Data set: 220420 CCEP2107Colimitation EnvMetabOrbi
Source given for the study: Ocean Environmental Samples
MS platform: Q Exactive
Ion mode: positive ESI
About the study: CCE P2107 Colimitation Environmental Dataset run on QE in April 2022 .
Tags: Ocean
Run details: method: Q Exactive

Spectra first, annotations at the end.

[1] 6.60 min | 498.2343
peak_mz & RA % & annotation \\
81.070 & 28.7 & C6H9+ \\
95.049 & 26.9 & C6H7O+ \\
109.065 & 44.2 & C7H9O+ \\
119.086 & 24.1 & C9H11+ \\
121.101 & 22.7 & C9H13+ \\
123.080 & 28.2 & C8H11O+ \\
137.060 & 99.0 & C8H9O2+ \\
155.071 & 100.0 & C8H11O3+ \\
161.096 & 23.0 & C11H13O+ \\
169.086 & 34.1 & C9H13O3+ \\
325.144 & 25.7 &  \\
371.149 & 28.3 & C21H23O6+ \\
373.136 & 27.1 &  \\
385.164 & 41.6 & C22H25O6+ \\
403.179 & 33.2 &  \\
413.158 & 30.2 &  \\
417.193 & 30.4 &  \\
431.172 & 32.5 &  \\
445.180 & 45.6 &  \\
449.186 & 26.5 &  \\
463.197 & 46.2 & C24H31O9+ loss of H2O + NH3 \\
481.215 & 33.1 &  \\
[2] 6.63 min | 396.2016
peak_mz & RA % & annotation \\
241.123 & 17.4 &  \\
255.138 & 26.9 & C17H19O2+ \\
259.133 & 16.0 & C16H19O3+ \\
269.155 & 19.6 & C18H21O2+ \\
273.149 & 20.3 & C17H21O3+ \\
283.134 & 24.2 & C18H19O3+ \\
287.129 & 18.2 & C17H19O4+ \\
287.165 & 16.8 & C18H23O3+ \\
297.150 & 22.4 & C19H21O3+ loss of CH9NO4 \\
301.145 & 37.4 & C18H21O4+ loss of C2H9NO3 \\
315.160 & 47.7 & C19H23O4+ loss of CH7NO3 \\
319.155 & 28.1 &  \\
329.140 & 25.5 & C19H21O5+ loss of CH9NO2 \\
333.134 & 17.9 & C18H21O6+ loss of C2H9NO \\
333.171 & 45.3 &  \\
343.155 & 42.2 &  \\
347.151 & 32.7 &  \\
361.128 & 22.4 &  \\
361.166 & 100.0 & C20H25O6+ loss of H2O + NH3 \\
361.203 & 17.8 &  \\
379.138 & 19.2 &  \\
379.177 & 83.1 &  \\
[3] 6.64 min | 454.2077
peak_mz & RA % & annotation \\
253.124 & 28.3 &  \\
299.128 & 32.3 &  \\
313.144 & 38.4 & C19H21O4+ \\
327.159 & 31.6 & C20H23O4+ \\
341.138 & 40.9 & C20H21O5+ \\
341.176 & 37.1 & C21H25O4+ \\
345.170 & 28.8 & C20H25O5+ \\
355.191 & 33.8 &  \\
359.149 & 59.9 & C20H23O6+ loss of C2H9NO3 \\
359.187 & 28.3 &  \\
373.165 & 56.4 & C21H25O6+ loss of CH7NO3 \\
373.203 & 32.9 &  \\
377.159 & 37.7 & C20H25O7+ loss of C2H7NO2 \\
387.139 & 34.0 &  \\
387.188 & 32.3 & C18H29NO8+• \\
391.174 & 49.6 &  \\
401.158 & 53.9 &  \\
401.198 & 44.2 &  \\
405.152 & 44.6 &  \\
419.170 & 100.0 & C22H27O8+ loss of H2O + NH3 \\
419.210 & 61.8 &  \\
437.177 & 56.3 &  \\
[4] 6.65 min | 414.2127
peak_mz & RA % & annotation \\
181.122 & 31.2 & C11H17O2+ \\
241.123 & 29.0 &  \\
255.138 & 30.5 & C17H19O2+ \\
259.133 & 29.9 &  \\
273.113 & 26.4 &  \\
273.149 & 41.7 & C17H21O3+ \\
287.128 & 27.1 & C17H19O4+ \\
301.144 & 59.8 & C18H21O4+ \\
305.139 & 28.1 & C17H21O5+ \\
315.159 & 35.9 & C19H23O4+ loss of CH9NO4 \\
319.154 & 51.9 & C18H23O5+ loss of C2H9NO3 \\
329.138 & 29.7 & C19H21O5+ loss of CH11NO3 \\
333.170 & 52.8 & C19H25O5+ loss of CH7NO3 \\
337.165 & 30.8 & C18H25O6+ loss of C2H7NO2 \\
347.149 & 52.2 & C19H23O6+ loss of CH9NO2 \\
351.181 & 36.3 & C19H27O6+ loss of CH5NO2 \\
361.164 & 55.2 & C20H25O6+ loss of 2 H2O + NH3 \\
361.202 & 25.9 &  \\
365.160 & 46.6 & C19H25O7+ loss of CH7NO \\
379.137 & 28.8 &  \\
379.175 & 100.0 & C20H27O7+ loss of H2O + NH3 \\
397.186 & 46.9 & C20H29O8+ loss of NH3 \\
[5] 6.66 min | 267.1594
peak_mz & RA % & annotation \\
93.070 & 39.0 & C7H9+ \\
109.101 & 81.2 & C8H13+ \\
111.044 & 96.8 & C6H7O2+ \\
119.086 & 34.5 & C9H11+ \\
121.101 & 33.2 & C9H13+ \\
133.101 & 28.2 & C10H13+ \\
145.101 & 36.0 & C11H13+ \\
147.081 & 45.1 & C10H11O+ \\
147.117 & 30.7 & C11H15+ \\
161.096 & 30.6 & C11H13O+ \\
171.117 & 45.0 & C13H15+ loss of C2H8O4 \\
173.096 & 51.6 & C12H13O+ loss of C3H10O3 \\
175.076 & 32.6 &  \\
189.128 & 100.0 & C13H17O+ loss of C2H6O3 \\
191.107 & 45.5 & C12H15O2+ loss of C3H8O2 \\
193.087 & 27.9 &  \\
207.102 & 48.0 & C12H15O3+ loss of C3H8O \\
207.138 & 49.8 & C13H19O2+ loss of C2H4O2 \\
209.117 & 78.2 & C12H17O3+ loss of C3H6O \\
217.123 & 91.6 & C14H17O2+ loss of CH6O2 \\
235.097 & 52.3 &  \\
249.149 & 70.6 & C15H21O3+ loss of H2O \\

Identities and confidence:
1 (498.2343): Likely formula C24H32O10 ([M+NH4]+, ion C24H36NO10+).
2 (396.2016): Likely formula C20H26O7 ([M+NH4]+, ion C20H30NO7+).
3 (454.2077): Composition C22H32NO9+; not identified further.
4 (414.2127): Likely formula C20H28O8 ([M+NH4]+, ion C20H32NO8+).
5 (267.1594): Composition C15H23O4+; not identified further.
